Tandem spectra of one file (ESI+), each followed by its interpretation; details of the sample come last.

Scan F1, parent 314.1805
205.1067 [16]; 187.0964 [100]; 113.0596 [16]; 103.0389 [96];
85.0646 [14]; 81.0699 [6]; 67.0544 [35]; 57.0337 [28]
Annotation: Formula C12H24O8 ([M+NH4]+), rings plus double bonds: 1. No structure assigned. Observed at 173 s.

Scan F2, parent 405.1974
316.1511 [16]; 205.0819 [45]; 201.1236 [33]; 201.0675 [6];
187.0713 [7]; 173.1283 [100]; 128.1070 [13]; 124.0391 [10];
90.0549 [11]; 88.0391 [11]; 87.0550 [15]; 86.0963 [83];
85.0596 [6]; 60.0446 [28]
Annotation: C16H29N4O8+; most likely C16H28N4O8 as [M+H]+. No structure assigned. Observed at 184 s.
Structure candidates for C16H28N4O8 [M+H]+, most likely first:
  0.17 CC(C)CC(NC(=O)C(N)CO)C(=O)NC(CC(=O)O)C(=O)NC(C)C(=O)O (in silico)
  0.83 not listed

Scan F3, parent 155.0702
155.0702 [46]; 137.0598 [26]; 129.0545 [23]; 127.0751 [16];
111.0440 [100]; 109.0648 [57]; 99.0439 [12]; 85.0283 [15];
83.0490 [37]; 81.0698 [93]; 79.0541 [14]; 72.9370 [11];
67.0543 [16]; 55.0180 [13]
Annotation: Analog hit: Monomethyl glutaric acid | COC(=O)CCCC(=O)O | [M+H-H2O]+ | delta +26.0157 | +C2H2. Ion formula C8H11O3+. The formula is firmer than the structure. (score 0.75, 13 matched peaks). Observed at 201 s.

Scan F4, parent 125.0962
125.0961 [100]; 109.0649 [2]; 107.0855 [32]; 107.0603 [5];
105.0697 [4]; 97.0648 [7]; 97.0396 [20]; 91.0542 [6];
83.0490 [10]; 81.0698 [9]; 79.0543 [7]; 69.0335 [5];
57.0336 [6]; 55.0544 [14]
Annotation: Ion formula C8H13O+; adduct and structure open. Observed at 206 s.

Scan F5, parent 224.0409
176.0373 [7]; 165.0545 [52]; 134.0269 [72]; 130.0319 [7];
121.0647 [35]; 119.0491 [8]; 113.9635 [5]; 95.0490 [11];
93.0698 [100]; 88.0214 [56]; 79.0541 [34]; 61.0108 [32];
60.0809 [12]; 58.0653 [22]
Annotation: C7H14NO3S2+; most likely C7H13NO3S2 as [M+H]+. No structure assigned. Likely class: Carboxylic acids and derivatives. Observed at 225 s.
Structure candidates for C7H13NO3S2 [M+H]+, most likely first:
  0.40 2-acetamido-3-(methylsulfanylmethylsulfanyl)propanoic acid, CSCSCC(NC(C)=O)C(=O)O
  0.04 2-acetamido-4-(methyldisulfanyl)butanoic acid, CSSCCC(NC(C)=O)C(=O)O
  0.56 not listed

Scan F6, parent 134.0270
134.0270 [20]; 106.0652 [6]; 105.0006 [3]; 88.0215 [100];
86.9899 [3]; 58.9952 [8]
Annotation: Ion formula C4H8NO2S+; adduct and structure open. Likely class: Carboxylic acids and derivatives. Possibly formed in the source. Observed at 226 s.

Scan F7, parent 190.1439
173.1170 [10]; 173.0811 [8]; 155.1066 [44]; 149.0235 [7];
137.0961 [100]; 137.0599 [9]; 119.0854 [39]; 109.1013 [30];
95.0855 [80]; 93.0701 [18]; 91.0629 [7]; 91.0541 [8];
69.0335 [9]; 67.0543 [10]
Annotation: Ion formula C9H20NO3+; adduct and structure open. Observed at 247 s.

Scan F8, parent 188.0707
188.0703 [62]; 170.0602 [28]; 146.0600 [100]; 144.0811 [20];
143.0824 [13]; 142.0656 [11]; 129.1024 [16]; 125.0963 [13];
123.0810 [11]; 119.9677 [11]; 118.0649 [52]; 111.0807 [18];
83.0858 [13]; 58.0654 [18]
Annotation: Ion formula C11H10NO2+; adduct and structure open. Observed at 259 s.

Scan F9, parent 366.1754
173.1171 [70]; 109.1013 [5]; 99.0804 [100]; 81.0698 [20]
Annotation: Best ion formula, uncertain: C15H28NO9+. Observed at 264 s.

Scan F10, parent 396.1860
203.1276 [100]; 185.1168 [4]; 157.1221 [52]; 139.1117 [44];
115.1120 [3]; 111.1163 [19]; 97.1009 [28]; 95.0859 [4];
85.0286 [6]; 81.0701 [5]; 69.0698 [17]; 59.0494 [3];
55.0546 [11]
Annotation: C16H30NO10+; most likely C16H26O10 as [M+NH4]+. No structure assigned. Likely class: Fatty Acyls. Observed at 266 s.

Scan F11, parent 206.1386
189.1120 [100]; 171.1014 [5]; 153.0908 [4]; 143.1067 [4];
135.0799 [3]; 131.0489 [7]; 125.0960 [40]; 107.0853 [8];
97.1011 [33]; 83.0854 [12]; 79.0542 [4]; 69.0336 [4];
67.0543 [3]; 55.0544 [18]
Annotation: C9H20NO4+; most likely C9H16O4 as [M+NH4]+. No structure assigned. Observed at 274 s.
Structure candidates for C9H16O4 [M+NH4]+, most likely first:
  0.28 Azelaic acid, O=C(O)CCCCCCCC(=O)O
  0.72 not listed

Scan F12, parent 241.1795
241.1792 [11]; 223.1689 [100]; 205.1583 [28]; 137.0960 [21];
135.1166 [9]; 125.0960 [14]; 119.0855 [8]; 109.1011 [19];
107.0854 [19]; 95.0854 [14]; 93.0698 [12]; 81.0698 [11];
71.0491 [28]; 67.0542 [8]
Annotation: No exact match. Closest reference: FA 18:2;O ([M+H]+ 297.2424), shifted by -56.0626 (-C4H8). That gives C14H24O3 ([M+H]+). Most simply C4H8 fewer (shorter chain), position undetermined. The scaffold is a hypothesis. Observed at 311 s.

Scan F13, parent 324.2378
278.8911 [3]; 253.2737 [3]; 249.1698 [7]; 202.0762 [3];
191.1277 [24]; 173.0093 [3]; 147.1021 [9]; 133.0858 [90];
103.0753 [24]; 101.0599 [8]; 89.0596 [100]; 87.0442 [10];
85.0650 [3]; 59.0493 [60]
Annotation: Ion formula C15H34NO6+; adduct and structure open. Observed at 333 s.

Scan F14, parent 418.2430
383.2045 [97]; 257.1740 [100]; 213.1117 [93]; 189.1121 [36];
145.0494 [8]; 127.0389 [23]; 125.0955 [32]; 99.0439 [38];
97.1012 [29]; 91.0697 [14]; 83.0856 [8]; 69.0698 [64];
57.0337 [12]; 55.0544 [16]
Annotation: C20H36NO8+; most likely C20H32O8 as [M+NH4]+. No structure assigned. Observed at 366 s.

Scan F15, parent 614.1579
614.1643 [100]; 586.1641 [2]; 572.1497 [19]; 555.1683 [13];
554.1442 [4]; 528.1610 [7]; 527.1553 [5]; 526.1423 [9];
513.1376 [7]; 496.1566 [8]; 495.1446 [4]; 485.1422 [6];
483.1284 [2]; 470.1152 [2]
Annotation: Not annotated. Observed at 373 s.

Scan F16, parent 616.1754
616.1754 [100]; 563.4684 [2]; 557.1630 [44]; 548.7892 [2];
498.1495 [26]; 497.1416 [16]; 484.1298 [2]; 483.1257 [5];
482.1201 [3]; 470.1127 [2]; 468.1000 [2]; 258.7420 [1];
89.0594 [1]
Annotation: Not annotated. Observed at 377 s.

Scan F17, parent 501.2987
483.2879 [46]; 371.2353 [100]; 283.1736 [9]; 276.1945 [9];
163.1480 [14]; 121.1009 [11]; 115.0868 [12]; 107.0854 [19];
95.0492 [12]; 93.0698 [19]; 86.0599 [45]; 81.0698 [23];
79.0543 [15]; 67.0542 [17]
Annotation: Best ion formula, uncertain: C25H45N2O6S+. Observed at 402 s.
Structure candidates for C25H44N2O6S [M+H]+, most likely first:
  0.11 CCCCCC=CCC=CCC(O)CC(=O)SCCNC(=O)CCNC(=O)C(O)C(C)(C)CO (in silico)
  0.89 not listed

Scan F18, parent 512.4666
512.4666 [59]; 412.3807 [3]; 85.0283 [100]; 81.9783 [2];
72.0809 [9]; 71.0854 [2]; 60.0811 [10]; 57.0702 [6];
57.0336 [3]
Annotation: Ion formula C31H62NO4+; adduct and structure open. Likely class: Fatty Acyls. Observed at 499 s.

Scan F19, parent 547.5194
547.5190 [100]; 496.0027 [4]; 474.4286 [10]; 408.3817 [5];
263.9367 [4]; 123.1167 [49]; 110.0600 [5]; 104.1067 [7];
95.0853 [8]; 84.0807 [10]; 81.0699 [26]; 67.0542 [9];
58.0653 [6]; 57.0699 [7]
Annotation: Ion formula C35H67N2O2+; adduct and structure open. Observed at 506 s.

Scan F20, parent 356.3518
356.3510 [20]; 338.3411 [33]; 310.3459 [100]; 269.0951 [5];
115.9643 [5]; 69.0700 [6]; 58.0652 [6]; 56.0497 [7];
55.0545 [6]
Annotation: C22H46NO2+; most likely C22H45NO2 as [M+H]+. No structure assigned. Observed at 519 s.
Structure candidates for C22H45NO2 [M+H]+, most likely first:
  0.36 2-aminodocosanoic acid, CCCCCCCCCCCCCCCCCCCCC(N)C(=O)O
  0.64 not listed

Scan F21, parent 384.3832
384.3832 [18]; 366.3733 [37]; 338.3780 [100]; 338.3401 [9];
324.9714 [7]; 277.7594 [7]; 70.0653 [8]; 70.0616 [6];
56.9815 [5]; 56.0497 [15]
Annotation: C24H50NO2+; most likely C24H49NO2 as [M+H]+. No structure assigned. Observed at 558 s.

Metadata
Species: Mus musculus
MS platform: Q Exactive
This injection: genotype: Baat knockout; extract: 70% methanol; material: blood serum
Study: BAAT knockout mouse metabolome
